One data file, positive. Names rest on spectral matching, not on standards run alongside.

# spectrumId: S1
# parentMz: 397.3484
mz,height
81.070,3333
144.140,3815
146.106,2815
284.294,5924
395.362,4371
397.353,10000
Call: Unassigned. It comes off at 10.5 min.

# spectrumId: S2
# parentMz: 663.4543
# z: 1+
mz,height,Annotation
439.205,4526,
440.207,1152,
495.265,10000,C30H40O4P+
496.270,4321,
497.270,685,
551.329,9443,C34H48O4P+
552.333,2280,
607.393,5459,C38H56O4P+ (C4H8 lost)
608.393,1929,
663.454,1852,C42H64O4P+ precursor
Call: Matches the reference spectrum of Tris(2,4-di-tert-butylphenyl)phosphate. Formula C42H63O4P, ion [M+H]+, structure CC(C)(C)c1ccc(OP(=O)(Oc2ccc(C(C)(C)C)cc2C(C)(C)C)Oc2ccc(C(C)(C)C)cc2C(C)(C)C)c(C(C)(C)C)c1. Compound class: Organic acids and derivatives > Organic phosphoric acids and derivatives. It comes off at 11.6 min.

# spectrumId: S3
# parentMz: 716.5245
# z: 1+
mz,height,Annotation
184.072,1570,C9H12O4+•
239.236,1120,C16H31O+
282.281,1699,
536.506,5884,
537.505,2008,
554.502,1428,
575.504,10000,C37H67O4+
576.508,4858,
599.503,2683,
621.486,1312,C34H70O7P+ (C5H5NO lost)
Call: Ion formula C39H75NO8P+; adduct and structure open. Likely class: Glycerophospholipids. It comes off at 9.8 min.

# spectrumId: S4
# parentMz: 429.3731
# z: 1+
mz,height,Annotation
149.095,1287,C10H13O+
163.112,1604,C11H15O+
165.091,10000,C10H13O2+
166.095,1365,
177.091,1821,C11H13O2+
191.107,1917,C12H15O2+
205.121,1768,
219.138,900,C14H19O2+
233.155,693,
429.373,1669,C29H49O2+ precursor
Call: Ion formula C29H49O2+; adduct and structure open. Likely class: Prenol lipids. It comes off at 10.4 min.

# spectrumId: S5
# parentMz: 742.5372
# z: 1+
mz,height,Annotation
184.073,2922,C5H15NO4P+
265.253,992,C18H33O+
306.280,3264,C20H36NO+
307.281,1254,
337.276,1019,C24H35N+•
599.506,1335,
601.521,10000,
602.523,3955,
603.527,1243,
739.543,1032,
Call: Ion formula C41H77NO8P+; adduct and structure open. It comes off at 9.7 min.

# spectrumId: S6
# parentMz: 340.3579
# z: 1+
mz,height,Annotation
88.075,1151,C4H10NO+
270.314,100,
338.341,559,
340.358,10000,C22H46NO+ precursor
Call: Likely formula C22H45NO ([M+H]+, ion C22H46NO+). It comes off at 9.7 min.
Ranked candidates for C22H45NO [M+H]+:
- N-octadecylbutanamide, CCCCCCCCCCCCCCCCCCNC(=O)CCC 0.11
- 4-octadecylmorpholine, CCCCCCCCCCCCCCCCCCN1CCOCC1 0.06
- 2-methyl-N-octadecylpropanamide, CCCCCCCCCCCCCCCCCCNC(=O)C(C)C 0.03
- other 0.80

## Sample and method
Source given for the study: food metagenome
Mass spectrometer: maXis
Preparation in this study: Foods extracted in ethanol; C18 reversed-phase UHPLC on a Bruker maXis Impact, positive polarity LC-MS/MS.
Dose: 10x dilution
Method: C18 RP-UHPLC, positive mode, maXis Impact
Material: food
Extract: ethanol
Study: FOOD Project - Plate 1
